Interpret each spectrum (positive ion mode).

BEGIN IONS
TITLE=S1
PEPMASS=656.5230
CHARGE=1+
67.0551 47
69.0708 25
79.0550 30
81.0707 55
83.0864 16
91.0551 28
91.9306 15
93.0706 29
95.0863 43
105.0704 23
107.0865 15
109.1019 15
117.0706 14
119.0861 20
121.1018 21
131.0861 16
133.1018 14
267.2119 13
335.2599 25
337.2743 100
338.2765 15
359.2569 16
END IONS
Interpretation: C41H70NO5+; most likely C41H66O5 as [M+NH4]+. No structure assigned. Likely class: Glycerolipids. Elutes at 12.6 min.
Annotated peaks: 337.2743 C21H37O3+ | 335.2599 C21H35O3+ | 267.2119 C20H27+ | 133.1018 C10H13+ | 131.0861 C10H11+ | 121.1018 C9H13+ | 119.0861 C9H11+ | 117.0706 C9H9+ | 109.1019 C8H13+ | 107.0865 C8H11+ | 105.0704 C8H9+ | 95.0863 C7H11+ | 93.0706 C7H9+ | 91.0551 C7H7+ | 83.0864 C6H11+ | 81.0707 C6H9+ | 79.0550 C6H7+ | 69.0708 C5H9+ | 67.0551 C5H7+

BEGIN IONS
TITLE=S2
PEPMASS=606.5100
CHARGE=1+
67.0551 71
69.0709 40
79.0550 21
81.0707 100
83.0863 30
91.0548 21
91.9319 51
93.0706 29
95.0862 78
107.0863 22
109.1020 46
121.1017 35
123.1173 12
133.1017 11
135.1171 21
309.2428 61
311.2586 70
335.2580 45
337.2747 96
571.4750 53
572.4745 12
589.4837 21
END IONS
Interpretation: Lipid: DG 34:4 (C37H64O5, [M+NH4]+). Only the total of carbons and double bonds is known. Elutes at 12.6 min.
Annotated peaks: 589.4837 C37H65O5+ (loss of NH3) | 572.4745 C36H62NO4+ (loss of CH6O) | 571.4750 C37H63O4+ (loss of H2O + NH3) | 337.2747 C21H37O3+ | 335.2580 C21H35O3+ | 311.2586 C19H35O3+ | 309.2428 C19H33O3+ | 135.1171 C10H15+ | 133.1017 C10H13+ | 123.1173 C9H15+ | 121.1017 C9H13+ | 109.1020 C8H13+ | 107.0863 C8H11+ | 95.0862 C7H11+ | 93.0706 C7H9+ | 91.0548 C7H7+ | 83.0863 C6H11+ | 81.0707 C6H9+ | 79.0550 C6H7+ | 69.0709 C5H9+ | 67.0551 C5H7+

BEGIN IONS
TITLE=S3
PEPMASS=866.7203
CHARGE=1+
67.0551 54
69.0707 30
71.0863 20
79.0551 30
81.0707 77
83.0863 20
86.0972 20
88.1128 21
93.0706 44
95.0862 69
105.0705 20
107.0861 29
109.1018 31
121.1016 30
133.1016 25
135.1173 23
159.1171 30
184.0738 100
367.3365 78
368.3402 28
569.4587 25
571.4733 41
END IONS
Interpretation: Formula only (level 4): ion C55H96NO6+; adduct uncertain. Elutes at 15.3 min.
Annotated peaks: 571.4733 C37H63O4+ | 569.4587 C37H61O4+ | 367.3365 C27H43+ | 159.1171 C12H15+ | 135.1173 C10H15+ | 133.1016 C10H13+ | 121.1016 C9H13+ | 109.1018 C8H13+ | 107.0861 C8H11+ | 105.0705 C8H9+ | 95.0862 C7H11+ | 93.0706 C7H9+ | 88.1128 C5H14N+ | 86.0972 C5H12N+ | 83.0863 C6H11+ | 81.0707 C6H9+ | 79.0551 C6H7+ | 71.0863 C5H11+ | 69.0707 C5H9+ | 67.0551 C5H7+

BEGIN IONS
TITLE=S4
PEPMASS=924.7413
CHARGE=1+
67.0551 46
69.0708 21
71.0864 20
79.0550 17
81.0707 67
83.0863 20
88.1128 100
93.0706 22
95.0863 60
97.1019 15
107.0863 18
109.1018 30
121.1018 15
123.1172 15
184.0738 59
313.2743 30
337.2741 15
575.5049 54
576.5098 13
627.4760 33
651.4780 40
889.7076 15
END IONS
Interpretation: Fragments are those of a phosphatidylcholine. Mass fits PC 46:3, C54H102NO8P, as [M+H]+. Elutes at 14.9 min.
Annotated peaks: 889.7076 C54H98O7P+ (loss of H2O + NH3) | 651.4780 C38H68O6P+ | 627.4760 C36H68O6P+ | 575.5049 C37H67O4+ | 337.2741 C21H37O3+ | 313.2743 C19H37O3+ | 123.1172 C9H15+ | 121.1018 C9H13+ | 109.1018 C8H13+ | 107.0863 C8H11+ | 97.1019 C7H13+ | 95.0863 C7H11+ | 93.0706 C7H9+ | 88.1128 C5H14N+ | 83.0863 C6H11+ | 81.0707 C6H9+ | 79.0550 C6H7+ | 71.0864 C5H11+ | 69.0708 C5H9+ | 67.0551 C5H7+

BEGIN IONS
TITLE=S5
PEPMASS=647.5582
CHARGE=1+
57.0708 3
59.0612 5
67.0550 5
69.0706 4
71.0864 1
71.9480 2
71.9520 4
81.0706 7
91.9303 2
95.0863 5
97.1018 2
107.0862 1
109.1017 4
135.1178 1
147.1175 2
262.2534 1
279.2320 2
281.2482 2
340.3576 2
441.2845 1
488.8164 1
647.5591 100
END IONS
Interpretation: Ion formula probably C39H76NaO5+. Elutes at 15.0 min.
Annotated peaks: 647.5591 C39H76NaO5+ (precursor) | 147.1175 C11H15+ | 135.1178 C10H15+ | 109.1017 C8H13+ | 107.0862 C8H11+ | 97.1018 C7H13+ | 95.0863 C7H11+ | 81.0706 C6H9+ | 71.0864 C5H11+ | 69.0706 C5H9+ | 67.0550 C5H7+ | 57.0708 C4H9+

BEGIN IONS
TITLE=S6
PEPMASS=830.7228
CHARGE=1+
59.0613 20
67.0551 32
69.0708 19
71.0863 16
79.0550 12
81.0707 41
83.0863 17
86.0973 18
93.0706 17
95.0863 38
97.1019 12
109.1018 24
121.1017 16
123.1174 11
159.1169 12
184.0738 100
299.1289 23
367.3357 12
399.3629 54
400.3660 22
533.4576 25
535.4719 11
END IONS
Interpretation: Precursor ion composition C52H96NO6+; no structure assigned. Elutes at 15.7 min.
Annotated peaks: 535.4719 C34H63O4+ | 533.4576 C34H61O4+ | 399.3629 C28H47O+ | 367.3357 C27H43+ | 299.1289 C18H19O4+ | 159.1169 C12H15+ | 123.1174 C9H15+ | 121.1017 C9H13+ | 109.1018 C8H13+ | 97.1019 C7H13+ | 95.0863 C7H11+ | 93.0706 C7H9+ | 86.0973 C5H12N+ | 83.0863 C6H11+ | 81.0707 C6H9+ | 79.0550 C6H7+ | 71.0863 C5H11+ | 69.0708 C5H9+ | 67.0551 C5H7+

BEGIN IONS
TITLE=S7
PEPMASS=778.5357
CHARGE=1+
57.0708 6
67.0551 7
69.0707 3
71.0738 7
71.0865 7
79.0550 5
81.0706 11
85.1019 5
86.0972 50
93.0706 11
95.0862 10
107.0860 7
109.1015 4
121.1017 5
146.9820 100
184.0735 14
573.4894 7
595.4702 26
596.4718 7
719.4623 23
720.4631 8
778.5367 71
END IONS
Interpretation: C42H78NNaO8P+; most likely C42H78NO8P as [M+Na]+. No structure assigned. Likely class: Glycerophospholipids. Elutes at 11.9 min.
Annotated peaks: 778.5367 C42H78NNaO8P+ (precursor) | 719.4623 C39H69NaO8P+ (loss of C3H9N) | 146.9820 C2H5NaO4P+ | 121.1017 C9H13+ | 109.1015 C8H13+ | 107.0860 C8H11+ | 95.0862 C7H11+ | 93.0706 C7H9+ | 86.0972 C5H12N+ | 85.1019 C6H13+ | 81.0706 C6H9+ | 79.0550 C6H7+ | 71.0865 C5H11+ | 67.0551 C5H7+ | 57.0708 C4H9+

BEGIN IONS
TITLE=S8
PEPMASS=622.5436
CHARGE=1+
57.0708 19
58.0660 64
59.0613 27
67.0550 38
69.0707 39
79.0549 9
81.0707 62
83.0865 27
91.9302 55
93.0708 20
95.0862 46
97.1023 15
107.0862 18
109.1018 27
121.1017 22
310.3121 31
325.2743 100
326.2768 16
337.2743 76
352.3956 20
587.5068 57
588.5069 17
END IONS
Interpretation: The ion is C38H72NO5+. Likely class: Glycerolipids. Elutes at 13.3 min.
Annotated peaks: 587.5068 C38H67O4+ (loss of H2O + NH3) | 352.3956 C24H50N+ | 337.2743 C21H37O3+ | 325.2743 C20H37O3+ | 310.3121 C20H40NO+ | 121.1017 C9H13+ | 109.1018 C8H13+ | 107.0862 C8H11+ | 97.1023 C7H13+ | 95.0862 C7H11+ | 93.0708 C7H9+ | 83.0865 C6H11+ | 81.0707 C6H9+ | 79.0549 C6H7+ | 69.0707 C5H9+ | 67.0550 C5H7+ | 57.0708 C4H9+

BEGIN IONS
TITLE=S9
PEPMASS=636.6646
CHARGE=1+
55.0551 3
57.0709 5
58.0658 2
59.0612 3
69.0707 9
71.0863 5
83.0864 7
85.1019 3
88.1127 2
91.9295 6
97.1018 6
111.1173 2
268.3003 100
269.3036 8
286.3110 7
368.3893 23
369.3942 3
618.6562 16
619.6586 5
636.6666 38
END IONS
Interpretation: The ion is C42H86NO2+. Elutes at 15.4 min.
Annotated peaks: 636.6666 C42H86NO2+ (precursor) | 618.6562 C42H84NO+ (loss of H2O) | 368.3893 C24H50NO+ | 286.3110 C18H40NO+ | 268.3003 C18H38N+ | 97.1018 C7H13+ | 83.0864 C6H11+ | 71.0863 C5H11+ | 69.0707 C5H9+ | 57.0709 C4H9+

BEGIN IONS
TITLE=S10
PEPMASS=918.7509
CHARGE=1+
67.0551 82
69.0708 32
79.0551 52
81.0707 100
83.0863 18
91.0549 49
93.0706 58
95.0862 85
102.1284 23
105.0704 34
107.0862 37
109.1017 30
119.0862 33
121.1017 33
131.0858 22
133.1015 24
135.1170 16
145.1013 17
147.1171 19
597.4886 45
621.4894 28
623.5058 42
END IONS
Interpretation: The ion is C59H100NO6+. Likely class: Glycerolipids. Elutes at 15.4 min.
Annotated peaks: 623.5058 C41H67O4+ | 621.4894 C41H65O4+ | 597.4886 C39H65O4+ | 147.1171 C11H15+ | 145.1013 C11H13+ | 135.1170 C10H15+ | 133.1015 C10H13+ | 131.0858 C10H11+ | 121.1017 C9H13+ | 119.0862 C9H11+ | 109.1017 C8H13+ | 107.0862 C8H11+ | 105.0704 C8H9+ | 95.0862 C7H11+ | 93.0706 C7H9+ | 91.0549 C7H7+ | 83.0863 C6H11+ | 81.0707 C6H9+ | 79.0551 C6H7+ | 69.0708 C5H9+ | 67.0551 C5H7+

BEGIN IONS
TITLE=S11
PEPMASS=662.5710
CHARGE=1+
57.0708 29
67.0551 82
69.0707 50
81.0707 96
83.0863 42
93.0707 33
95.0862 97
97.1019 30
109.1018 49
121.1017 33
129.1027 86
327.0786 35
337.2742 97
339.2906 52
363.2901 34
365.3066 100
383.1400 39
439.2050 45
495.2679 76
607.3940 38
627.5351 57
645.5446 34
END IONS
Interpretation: The ion is C41H76NO5+. Likely class: Glycerolipids. Elutes at 13.7 min.
Annotated peaks: 645.5446 C41H73O5+ (loss of NH3) | 627.5351 C41H71O4+ (loss of H2O + NH3) | 365.3066 C23H41O3+ | 363.2901 C23H39O3+ | 339.2906 C21H39O3+ | 337.2742 C21H37O3+ | 121.1017 C9H13+ | 109.1018 C8H13+ | 97.1019 C7H13+ | 95.0862 C7H11+ | 93.0707 C7H9+ | 83.0863 C6H11+ | 81.0707 C6H9+ | 69.0707 C5H9+ | 67.0551 C5H7+ | 57.0708 C4H9+

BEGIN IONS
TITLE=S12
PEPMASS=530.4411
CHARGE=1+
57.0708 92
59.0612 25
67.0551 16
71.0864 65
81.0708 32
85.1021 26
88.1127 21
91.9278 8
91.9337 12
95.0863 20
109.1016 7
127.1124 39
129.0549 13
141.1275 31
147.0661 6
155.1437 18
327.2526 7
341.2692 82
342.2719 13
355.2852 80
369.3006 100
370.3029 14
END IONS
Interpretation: The ion is C30H60NO6+. Elutes at 11.5 min.
Annotated peaks: 369.3006 C22H41O4+ | 355.2852 C21H39O4+ | 341.2692 C20H37O4+ | 327.2526 C19H35O4+ | 155.1437 C10H19O+ | 147.0661 C6H11O4+ | 141.1275 C9H17O+ | 129.0549 C6H9O3+ | 127.1124 C8H15O+ | 109.1016 C8H13+ | 95.0863 C7H11+ | 85.1021 C6H13+ | 81.0708 C6H9+ | 71.0864 C5H11+ | 67.0551 C5H7+ | 57.0708 C4H9+

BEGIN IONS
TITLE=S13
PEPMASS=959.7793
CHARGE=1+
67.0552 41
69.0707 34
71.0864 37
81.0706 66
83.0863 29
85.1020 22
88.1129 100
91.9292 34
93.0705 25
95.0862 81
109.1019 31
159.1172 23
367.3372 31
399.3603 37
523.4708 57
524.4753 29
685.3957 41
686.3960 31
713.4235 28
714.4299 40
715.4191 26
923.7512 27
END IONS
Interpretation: The ion is C61H103N2O6+. Another ion of the same compound would help confirm this. Elutes at 15.5 min.
Annotated peaks: 399.3603 C23H47N2O3+ | 367.3372 C27H43+ | 159.1172 C12H15+ | 109.1019 C8H13+ | 95.0862 C7H11+ | 93.0705 C7H9+ | 88.1129 C5H14N+ | 85.1020 C6H13+ | 83.0863 C6H11+ | 81.0706 C6H9+ | 71.0864 C5H11+ | 69.0707 C5H9+ | 67.0552 C5H7+

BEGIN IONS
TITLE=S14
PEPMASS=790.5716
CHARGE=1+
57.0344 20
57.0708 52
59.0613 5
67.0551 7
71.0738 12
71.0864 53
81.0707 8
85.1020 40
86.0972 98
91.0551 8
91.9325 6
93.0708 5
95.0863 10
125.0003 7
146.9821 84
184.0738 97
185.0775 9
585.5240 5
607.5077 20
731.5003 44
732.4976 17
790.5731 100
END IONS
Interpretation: The ion is C44H82NNaO7P+. Elutes at 12.8 min.
Annotated peaks: 790.5731 C44H82NNaO7P+ (precursor) | 732.4976 C40H72NNaO7P+ (loss of C4H10) | 731.5003 C41H73NaO7P+ (loss of C3H9N) | 146.9821 C2H5NaO4P+ | 95.0863 C7H11+ | 93.0708 C7H9+ | 91.0551 C7H7+ | 86.0972 C5H12N+ | 85.1020 C6H13+ | 81.0707 C6H9+ | 71.0864 C5H11+ | 67.0551 C5H7+ | 57.0708 C4H9+ | 57.0344 C3H5O+

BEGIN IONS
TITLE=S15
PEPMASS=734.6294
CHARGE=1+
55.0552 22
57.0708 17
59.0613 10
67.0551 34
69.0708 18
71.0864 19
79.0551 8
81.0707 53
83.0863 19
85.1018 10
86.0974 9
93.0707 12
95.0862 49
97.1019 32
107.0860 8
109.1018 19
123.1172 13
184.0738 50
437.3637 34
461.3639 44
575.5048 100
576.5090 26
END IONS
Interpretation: Level 3: TG 42:3 | C45H80O6 | [M+NH4]+. Only the total of carbons and double bonds is known. Elutes at 14.9 min.
Annotated peaks: 575.5048 C37H67O4+ | 461.3639 C29H49O4+ | 437.3637 C27H49O4+ | 123.1172 C9H15+ | 109.1018 C8H13+ | 107.0860 C8H11+ | 97.1019 C7H13+ | 95.0862 C7H11+ | 93.0707 C7H9+ | 85.1018 C6H13+ | 83.0863 C6H11+ | 81.0707 C6H9+ | 79.0551 C6H7+ | 71.0864 C5H11+ | 69.0708 C5H9+ | 67.0551 C5H7+ | 57.0708 C4H9+ | 55.0552 C4H7+

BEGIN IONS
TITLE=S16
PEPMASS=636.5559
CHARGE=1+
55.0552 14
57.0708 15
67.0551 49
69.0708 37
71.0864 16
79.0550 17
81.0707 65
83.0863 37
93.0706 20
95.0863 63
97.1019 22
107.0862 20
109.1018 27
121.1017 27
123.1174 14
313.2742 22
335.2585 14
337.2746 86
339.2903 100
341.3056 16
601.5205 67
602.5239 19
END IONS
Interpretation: The ion is C39H74NO5+. Elutes at 13.7 min.
Annotated peaks: 601.5205 C39H69O4+ (loss of H2O + NH3) | 341.3056 C21H41O3+ | 339.2903 C21H39O3+ | 337.2746 C21H37O3+ | 335.2585 C21H35O3+ | 313.2742 C19H37O3+ | 123.1174 C9H15+ | 121.1017 C9H13+ | 109.1018 C8H13+ | 107.0862 C8H11+ | 97.1019 C7H13+ | 95.0863 C7H11+ | 93.0706 C7H9+ | 83.0863 C6H11+ | 81.0707 C6H9+ | 79.0550 C6H7+ | 71.0864 C5H11+ | 69.0708 C5H9+ | 67.0551 C5H7+ | 57.0708 C4H9+ | 55.0552 C4H7+

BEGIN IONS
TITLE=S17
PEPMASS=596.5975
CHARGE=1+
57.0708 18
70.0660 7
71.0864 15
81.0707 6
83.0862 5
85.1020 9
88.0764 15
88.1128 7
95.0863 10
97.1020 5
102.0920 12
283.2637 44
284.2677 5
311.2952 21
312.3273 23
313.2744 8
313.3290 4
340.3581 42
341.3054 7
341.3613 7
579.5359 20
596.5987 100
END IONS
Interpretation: The ion is C38H78NO3+. Likely class: Fatty Acyls. Elutes at 14.5 min.
Annotated peaks: 596.5987 C38H78NO3+ (precursor) | 341.3054 C21H41O3+ | 340.3581 C22H46NO+ | 313.2744 C19H37O3+ | 312.3273 C20H42NO+ | 311.2952 C20H39O2+ | 283.2637 C18H35O2+ | 97.1020 C7H13+ | 95.0863 C7H11+ | 85.1020 C6H13+ | 83.0862 C6H11+ | 81.0707 C6H9+ | 71.0864 C5H11+ | 57.0708 C4H9+

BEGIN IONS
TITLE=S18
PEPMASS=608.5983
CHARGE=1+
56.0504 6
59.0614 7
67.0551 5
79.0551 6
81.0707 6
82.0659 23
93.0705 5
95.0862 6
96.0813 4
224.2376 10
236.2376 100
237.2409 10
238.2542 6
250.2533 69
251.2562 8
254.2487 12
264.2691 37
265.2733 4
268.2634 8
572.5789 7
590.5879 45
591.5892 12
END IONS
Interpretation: Level 3: Cer 39:1;O2 | C39H77NO3 | [M+H]+. Elutes at 14.4 min.
Annotated peaks: 590.5879 C39H76NO2+ (loss of H2O) | 572.5789 C39H74NO+ (loss of 2 H2O) | 268.2634 C17H34NO+ | 264.2691 C18H34N+ | 254.2487 C16H32NO+ | 250.2533 C17H32N+ | 238.2542 C16H32N+ | 236.2376 C16H30N+ | 224.2376 C15H30N+ | 96.0813 C6H10N+ | 95.0862 C7H11+ | 93.0705 C7H9+ | 82.0659 C5H8N+ | 81.0707 C6H9+ | 79.0551 C6H7+ | 67.0551 C5H7+ | 56.0504 C3H6N+

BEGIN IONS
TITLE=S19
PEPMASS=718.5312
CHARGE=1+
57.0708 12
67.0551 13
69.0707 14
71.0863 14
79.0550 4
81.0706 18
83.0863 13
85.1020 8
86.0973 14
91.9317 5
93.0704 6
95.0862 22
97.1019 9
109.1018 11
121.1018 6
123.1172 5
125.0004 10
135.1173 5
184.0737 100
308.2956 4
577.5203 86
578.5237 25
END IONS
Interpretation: The ion is C39H77NO8P+. Likely class: Glycerophospholipids. Elutes at 13.0 min.
Annotated peaks: 577.5203 C37H69O4+ | 308.2956 C20H38NO+ | 135.1173 C10H15+ | 125.0004 C2H6O4P+ | 123.1172 C9H15+ | 121.1018 C9H13+ | 109.1018 C8H13+ | 97.1019 C7H13+ | 95.0862 C7H11+ | 93.0704 C7H9+ | 86.0973 C5H12N+ | 85.1020 C6H13+ | 83.0863 C6H11+ | 81.0706 C6H9+ | 79.0550 C6H7+ | 71.0863 C5H11+ | 69.0707 C5H9+ | 67.0551 C5H7+ | 57.0708 C4H9+

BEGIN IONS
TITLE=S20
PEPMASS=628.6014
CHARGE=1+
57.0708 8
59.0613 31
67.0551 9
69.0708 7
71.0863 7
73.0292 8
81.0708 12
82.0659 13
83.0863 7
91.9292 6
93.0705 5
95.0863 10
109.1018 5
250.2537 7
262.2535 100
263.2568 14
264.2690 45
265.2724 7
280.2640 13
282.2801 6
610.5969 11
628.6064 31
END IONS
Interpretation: [M+H-H2O]+ of Cer 42:3;O2, C42H79NO3 (rule-based lipid annotation). Elutes at 14.2 min.
Annotated peaks: 628.6064 C42H78NO2+ (precursor) | 610.5969 C42H76NO+ (loss of H2O) | 282.2801 C18H36NO+ | 280.2640 C18H34NO+ | 264.2690 C18H34N+ | 262.2535 C18H32N+ | 250.2537 C17H32N+ | 109.1018 C8H13+ | 95.0863 C7H11+ | 93.0705 C7H9+ | 83.0863 C6H11+ | 82.0659 C5H8N+ | 81.0708 C6H9+ | 73.0292 C3H5O2+ | 71.0863 C5H11+ | 69.0708 C5H9+ | 67.0551 C5H7+ | 57.0708 C4H9+

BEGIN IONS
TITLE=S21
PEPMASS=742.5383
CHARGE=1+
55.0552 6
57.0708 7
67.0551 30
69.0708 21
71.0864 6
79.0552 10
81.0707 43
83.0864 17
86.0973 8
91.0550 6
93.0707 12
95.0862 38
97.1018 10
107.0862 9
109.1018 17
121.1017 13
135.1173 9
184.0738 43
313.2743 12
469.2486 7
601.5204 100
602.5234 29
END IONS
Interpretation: The ion is C39H78NNaO8P+. Likely class: Glycerophospholipids. Another ion of the same compound would help confirm this. Elutes at 12.6 min.
Annotated peaks: 601.5204 C37H70NaO4+ | 313.2743 C19H37O3+ | 135.1173 C10H15+ | 121.1017 C9H13+ | 109.1018 C8H13+ | 107.0862 C8H11+ | 97.1018 C7H13+ | 95.0862 C7H11+ | 93.0707 C7H9+ | 91.0550 C7H7+ | 86.0973 C5H12N+ | 83.0864 C6H11+ | 81.0707 C6H9+ | 79.0552 C6H7+ | 71.0864 C5H11+ | 69.0708 C5H9+ | 67.0551 C5H7+ | 57.0708 C4H9+ | 55.0552 C4H7+

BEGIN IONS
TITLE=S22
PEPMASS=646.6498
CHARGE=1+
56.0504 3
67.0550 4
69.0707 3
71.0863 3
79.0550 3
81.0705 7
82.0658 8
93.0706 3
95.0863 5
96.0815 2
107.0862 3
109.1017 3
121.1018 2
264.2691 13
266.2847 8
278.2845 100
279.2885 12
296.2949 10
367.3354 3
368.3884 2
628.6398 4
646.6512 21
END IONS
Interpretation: The ion is C43H84NO2+. Likely class: Sphingolipids. Elutes at 15.2 min.
Annotated peaks: 646.6512 C43H84NO2+ (precursor) | 296.2949 C19H38NO+ | 278.2845 C19H36N+ | 266.2847 C18H36N+ | 264.2691 C18H34N+ | 95.0863 C7H11+ | 82.0658 C5H8N+ | 81.0705 C6H9+ | 67.0550 C5H7+

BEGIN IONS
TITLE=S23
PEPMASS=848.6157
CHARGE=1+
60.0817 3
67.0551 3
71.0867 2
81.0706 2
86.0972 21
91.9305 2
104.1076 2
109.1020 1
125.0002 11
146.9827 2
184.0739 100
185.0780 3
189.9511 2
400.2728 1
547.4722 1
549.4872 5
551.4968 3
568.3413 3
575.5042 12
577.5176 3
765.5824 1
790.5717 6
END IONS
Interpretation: The ion is C49H87NO8P+. Likely class: Glycerophospholipids. Elutes at 12.4 min.
Annotated peaks: 575.5042 C37H67O4+ | 549.4872 C35H65O4+ | 125.0002 C2H6O4P+ | 86.0972 C5H12N+

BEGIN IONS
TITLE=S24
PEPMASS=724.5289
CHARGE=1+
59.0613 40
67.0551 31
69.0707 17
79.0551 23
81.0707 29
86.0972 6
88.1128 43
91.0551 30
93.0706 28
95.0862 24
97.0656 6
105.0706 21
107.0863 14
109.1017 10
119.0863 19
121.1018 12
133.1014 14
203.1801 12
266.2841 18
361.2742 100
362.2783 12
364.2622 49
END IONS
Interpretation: The ion is C41H75NO7P+. Elutes at 12.7 min.
Annotated peaks: 364.2622 C18H39NO4P+ | 361.2742 C23H37O3+ | 266.2841 C18H36N+ | 203.1801 C15H23+ | 133.1014 C10H13+ | 121.1018 C9H13+ | 119.0863 C9H11+ | 109.1017 C8H13+ | 107.0863 C8H11+ | 105.0706 C8H9+ | 97.0656 C6H9O+ | 95.0862 C7H11+ | 93.0706 C7H9+ | 91.0551 C7H7+ | 88.1128 C5H14N+ | 86.0972 C5H12N+ | 81.0707 C6H9+ | 79.0551 C6H7+ | 69.0707 C5H9+ | 67.0551 C5H7+

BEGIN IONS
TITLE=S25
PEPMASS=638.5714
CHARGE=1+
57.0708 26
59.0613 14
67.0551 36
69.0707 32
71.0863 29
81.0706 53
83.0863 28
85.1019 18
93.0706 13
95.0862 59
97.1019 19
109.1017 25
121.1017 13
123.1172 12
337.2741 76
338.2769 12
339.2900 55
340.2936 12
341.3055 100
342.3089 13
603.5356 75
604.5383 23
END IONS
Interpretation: Fragments are those of a diacylglycerol. Mass fits DG 36:2, C39H72O5, as [M+NH4]+. Sum composition; the individual chains are not resolved. Elutes at 14.1 min.
Annotated peaks: 603.5356 C39H71O4+ (loss of H2O + NH3) | 341.3055 C21H41O3+ | 339.2900 C21H39O3+ | 337.2741 C21H37O3+ | 123.1172 C9H15+ | 121.1017 C9H13+ | 109.1017 C8H13+ | 97.1019 C7H13+ | 95.0862 C7H11+ | 93.0706 C7H9+ | 85.1019 C6H13+ | 83.0863 C6H11+ | 81.0706 C6H9+ | 71.0863 C5H11+ | 69.0707 C5H9+ | 67.0551 C5H7+ | 57.0708 C4H9+

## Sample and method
Organism: Homo sapiens
Mass spectrometer: Q-Exactive
Preparation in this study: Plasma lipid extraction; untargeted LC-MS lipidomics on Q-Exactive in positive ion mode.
Clinical group: early-stage lung cancer
Material: plasma
Method: positive mode LC-MS, Q-Exactive
Title: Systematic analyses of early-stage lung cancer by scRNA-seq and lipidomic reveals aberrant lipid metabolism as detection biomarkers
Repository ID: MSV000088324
